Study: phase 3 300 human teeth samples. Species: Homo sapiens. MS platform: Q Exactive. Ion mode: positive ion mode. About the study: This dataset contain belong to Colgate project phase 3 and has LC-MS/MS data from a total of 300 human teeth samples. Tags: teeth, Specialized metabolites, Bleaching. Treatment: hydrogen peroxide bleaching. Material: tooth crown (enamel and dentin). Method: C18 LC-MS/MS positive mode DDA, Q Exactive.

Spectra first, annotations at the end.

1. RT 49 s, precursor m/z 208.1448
m (5-30%): 84.0810 [C5H10N+]; 97.0763 [C5H9N2+]; 98.0603 [C5H8NO+]; 100.0761 [C5H10NO+]; 111.0919 [C6H11N2+]; 112.0759 [C6H10NO+]; 115.0870 [C5H11N2O+]; 127.0870 [C6H11N2O+]; 136.0761 [C8H10NO+]; 137.0716 [C7H9N2O+]; 139.0866 [C7H11N2O+]; 150.1027 [C8H12N3+]; 164.1070 [C10H14NO+]; 165.0662; 166.0865; 167.1181 [C9H15N2O+]; 181.1338 [C10H17N2O+]; 191.1183 [C11H15N2O+]; 192.1008
s (>30%): 70.0655 [C4H8N+]; 105.0335 [C7H5O+]; 149.0601; 151.0867 [C8H11N2O+]; 165.1028 [C9H13N2O+]; 178.0983 [C9H12N3O+]; 179.0817; 193.0974; 193.1338
2. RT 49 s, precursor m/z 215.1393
w (<5%): 71.0688; 72.0812 [C4H10N+]; 84.0810 [C5H10N+]; 112.0760; 124.0761; 128.0708; 154.0868; 169.0973; 169.1342 [C9H17N2O+]; 197.1291
m (5-30%): 86.0966 [C5H12N+]; 215.1390 [C10H19N2O3+ precursor]
s (>30%): 70.0656 [C4H8N+]
3. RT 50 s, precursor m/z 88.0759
m (5-30%): 53.0392 [C4H5+]; 56.9653; 71.0495 [C4H7O+]
s (>30%): 70.0655 [C4H8N+]; 88.0759 [C4H10NO+ precursor]

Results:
1 (208.1448): Composition C11H18N3O+; not identified further. This ion alone may not settle the call. Confidence 0.95.
2 (215.1393): C10H18N2O3, [M+H]+: H-Pro-Val-OH or an isomer (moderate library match). CC(C)C(NC(=O)C1CCCN1)C(=O)O. Class: Carboxylic acids and derivatives.
3 (88.0759): Composition C4H10NO+; not identified further. Confidence 1.00.
